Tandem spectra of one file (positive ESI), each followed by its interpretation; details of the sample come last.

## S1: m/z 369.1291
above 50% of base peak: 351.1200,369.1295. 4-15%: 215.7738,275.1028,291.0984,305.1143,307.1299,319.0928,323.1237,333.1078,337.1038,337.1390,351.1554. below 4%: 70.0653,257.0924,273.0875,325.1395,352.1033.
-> Ion C16H21N2O8+, likely [M+H]+ of C16H20N2O8; structure open. Retention time: 7.3 min.
Peaks: 369.1295: C16H21N2O8+ (precursor); 352.1033: C16H18NO8+; 351.1200: C16H19N2O7+; 337.1038: C15H17N2O7+; 333.1078: C16H17N2O6+; 325.1395: C15H21N2O6+; 323.1237: C15H19N2O6+; 319.0928: C15H15N2O6+; 307.1299: C15H19N2O5+; 305.1143: C15H17N2O5+; 291.0984: C14H15N2O5+; 275.1028: C14H15N2O4+; 273.0875: C14H13N2O4+; 257.0924: C14H13N2O3+; 70.0653: C4H8N+

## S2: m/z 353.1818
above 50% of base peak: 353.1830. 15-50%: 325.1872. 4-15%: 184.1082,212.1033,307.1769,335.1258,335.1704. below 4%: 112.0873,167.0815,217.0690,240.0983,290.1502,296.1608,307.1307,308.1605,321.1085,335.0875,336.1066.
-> The ion is C16H25N4O5+. Retention time: 7.3 min.
Peaks: 353.1830: C16H25N4O5+ (precursor); 325.1872: C15H25N4O4+; 308.1605: C15H22N3O4+; 307.1769: C15H23N4O3+; 296.1608: C14H22N3O4+; 290.1502: C15H20N3O3+; 240.0983: C10H14N3O4+; 212.1033: C9H14N3O3+; 184.1082: C8H14N3O2+; 167.0815: C8H11N2O2+

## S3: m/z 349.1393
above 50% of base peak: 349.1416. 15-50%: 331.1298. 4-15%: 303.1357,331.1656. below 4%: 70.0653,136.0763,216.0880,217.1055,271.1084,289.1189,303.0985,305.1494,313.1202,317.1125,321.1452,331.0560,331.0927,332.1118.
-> The ion is C17H21N2O6+. Retention time: 7.3 min.
Peaks: 349.1416: C17H21N2O6+ (precursor); 331.1298: C17H19N2O5+; 321.1452: C16H21N2O5+; 317.1125: C16H17N2O5+; 305.1494: C16H21N2O4+; 303.0985: C15H15N2O5+; 289.1189: C15H17N2O4+; 271.1084: C15H15N2O3+; 136.0763: C8H10NO+; 70.0653: C4H8N+

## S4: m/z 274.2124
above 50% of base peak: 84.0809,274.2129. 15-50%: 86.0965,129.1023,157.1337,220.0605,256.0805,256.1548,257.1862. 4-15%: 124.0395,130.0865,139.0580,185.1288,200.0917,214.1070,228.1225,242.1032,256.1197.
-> Ion C13H28N3O3+, likely [M+H]+ of C13H27N3O3; structure open. Likely class: Carboxylic acids and derivatives. Retention time: 7.3 min.
Peaks: 274.2129: C13H28N3O3+ (precursor); 257.1862: C13H25N2O3+; 185.1288: C9H17N2O2+; 157.1337: C8H17N2O+; 130.0865: C6H12NO2+; 129.1023: C6H13N2O+; 124.0395: C6H6NO2+; 86.0965: C5H12N+; 84.0809: C5H10N+

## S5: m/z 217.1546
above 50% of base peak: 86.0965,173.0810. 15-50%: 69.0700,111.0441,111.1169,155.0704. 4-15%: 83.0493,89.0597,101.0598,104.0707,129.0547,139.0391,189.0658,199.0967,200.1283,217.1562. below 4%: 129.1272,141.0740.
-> Ion C10H21N2O3+, likely [M+H]+ of C10H20N2O3; structure open. Likely class: Carboxylic acids and derivatives. Retention time: 7.4 min.
Peaks: 217.1562: C10H21N2O3+ (precursor); 200.1283: C10H18NO3+; 129.0547: C6H9O3+; 111.1169: C8H15+; 111.0441: C6H7O2+; 104.0707: C4H10NO2+; 101.0598: C5H9O2+; 89.0597: C4H9O2+; 86.0965: C5H12N+; 83.0493: C5H7O+; 69.0700: C5H9+

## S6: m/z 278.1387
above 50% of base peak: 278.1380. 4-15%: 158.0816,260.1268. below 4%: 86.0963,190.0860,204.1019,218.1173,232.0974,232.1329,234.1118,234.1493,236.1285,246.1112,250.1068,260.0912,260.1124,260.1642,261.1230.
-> The ion is C15H20NO4+. Retention time: 7.4 min.
Peaks: 278.1380: C15H20NO4+ (precursor); 250.1068: C13H16NO4+; 236.1285: C13H18NO3+; 234.1493: C14H20NO2+; 234.1118: C13H16NO3+; 232.1329: C14H18NO2+; 232.0974: C13H14NO3+; 218.1173: C13H16NO2+; 204.1019: C12H14NO2+; 190.0860: C11H12NO2+; 158.0816: C7H12NO3+; 86.0963: C5H12N+

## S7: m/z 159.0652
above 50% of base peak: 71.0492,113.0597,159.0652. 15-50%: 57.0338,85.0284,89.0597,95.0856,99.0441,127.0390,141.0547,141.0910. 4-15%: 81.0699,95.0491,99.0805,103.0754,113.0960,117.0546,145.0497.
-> The ion is best explained as C7H11O4+. Retention time: 7.4 min.
Peaks: 159.0652: C7H11O4+ (precursor); 145.0497: C6H9O4+; 141.0547: C7H9O3+; 127.0390: C6H7O3+; 117.0546: C5H9O3+; 113.0597: C6H9O2+; 103.0754: C5H11O2+; 99.0441: C5H7O2+; 95.0491: C6H7O+; 89.0597: C4H9O2+; 85.0284: C4H5O2+; 81.0699: C6H9+; 71.0492: C4H7O+; 57.0338: C3H5O+

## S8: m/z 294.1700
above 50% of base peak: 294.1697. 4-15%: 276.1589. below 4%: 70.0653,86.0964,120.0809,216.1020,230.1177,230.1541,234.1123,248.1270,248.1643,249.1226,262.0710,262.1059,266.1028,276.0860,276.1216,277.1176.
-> The ion is C16H24NO4+. Retention time: 7.4 min.
Peaks: 294.1697: C16H24NO4+ (precursor); 276.1589: C16H22NO3+; 248.1643: C15H22NO2+; 234.1123: C13H16NO3+; 230.1541: C15H20NO+; 230.1177: C14H16NO2+; 216.1020: C13H14NO2+; 120.0809: C8H10N+; 86.0964: C5H12N+; 70.0653: C4H8N+

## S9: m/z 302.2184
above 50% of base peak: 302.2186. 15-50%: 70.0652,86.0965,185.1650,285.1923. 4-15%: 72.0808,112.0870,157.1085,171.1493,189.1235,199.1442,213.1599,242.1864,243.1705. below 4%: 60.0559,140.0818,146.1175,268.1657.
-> Ion C13H28N5O3+, likely [M+H]+ of C13H27N5O3; structure open. Likely class: Carboxylic acids and derivatives. Retention time: 7.5 min.
Peaks: 302.2186: C13H28N5O3+ (precursor); 285.1923: C13H25N4O3+; 243.1705: C12H23N2O3+; 242.1864: C12H24N3O2+; 213.1599: C11H21N2O2+; 199.1442: C10H19N2O2+; 189.1235: C8H17N2O3+; 185.1650: C10H21N2O+; 171.1493: C9H19N2O+; 157.1085: C6H13N4O+; 146.1175: C7H16NO2+; 140.0818: C6H10N3O+; 112.0870: C5H10N3+; 86.0965: C5H12N+; 72.0808: C4H10N+; 70.0652: C4H8N+

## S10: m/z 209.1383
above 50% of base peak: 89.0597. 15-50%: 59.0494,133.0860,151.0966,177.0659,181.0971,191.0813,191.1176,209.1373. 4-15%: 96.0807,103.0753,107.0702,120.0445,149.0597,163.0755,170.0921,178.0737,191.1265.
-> Ion C9H21O5+, likely [M+H]+ of C9H20O5; structure open. Likely class: Organooxygen compounds. Retention time: 7.6 min.
Peaks: 209.1373: C9H21O5+ (precursor); 151.0966: C6H15O4+; 133.0860: C6H13O3+; 107.0702: C4H11O3+; 103.0753: C5H11O2+; 89.0597: C4H9O2+; 59.0494: C3H7O+

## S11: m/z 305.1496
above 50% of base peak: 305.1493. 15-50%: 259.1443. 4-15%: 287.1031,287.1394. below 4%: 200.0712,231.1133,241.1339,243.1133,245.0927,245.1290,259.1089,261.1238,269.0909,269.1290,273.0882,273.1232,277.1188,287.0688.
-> The ion is C16H21N2O4+. Retention time: 7.7 min.
Peaks: 305.1493: C16H21N2O4+ (precursor); 287.1394: C16H19N2O3+; 273.1232: C15H17N2O3+; 269.1290: C16H17N2O2+; 261.1238: C14H17N2O3+; 259.1443: C15H19N2O2+; 259.1089: C14H15N2O3+; 245.0927: C13H13N2O3+; 231.1133: C13H15N2O2+; 200.0712: C12H10NO2+

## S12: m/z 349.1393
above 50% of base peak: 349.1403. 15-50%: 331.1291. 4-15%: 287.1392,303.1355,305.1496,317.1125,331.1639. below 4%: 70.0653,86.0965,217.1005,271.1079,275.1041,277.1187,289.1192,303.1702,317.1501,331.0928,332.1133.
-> The ion is C17H21N2O6+. Retention time: 7.7 min.
Peaks: 349.1403: C17H21N2O6+ (precursor); 332.1133: C17H18NO6+; 331.1291: C17H19N2O5+; 317.1125: C16H17N2O5+; 305.1496: C16H21N2O4+; 289.1192: C15H17N2O4+; 287.1392: C16H19N2O3+; 277.1187: C14H17N2O4+; 271.1079: C15H15N2O3+; 86.0965: C5H12N+; 70.0653: C4H8N+

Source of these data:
Source given for the study: environmental samples
Preparation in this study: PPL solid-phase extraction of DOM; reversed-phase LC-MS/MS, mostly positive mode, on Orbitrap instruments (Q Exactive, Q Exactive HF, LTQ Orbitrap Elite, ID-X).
Extract: PPL solid-phase extraction
Material: algae extract 45% in marine DOM
Method: laboratory 24
Dataset: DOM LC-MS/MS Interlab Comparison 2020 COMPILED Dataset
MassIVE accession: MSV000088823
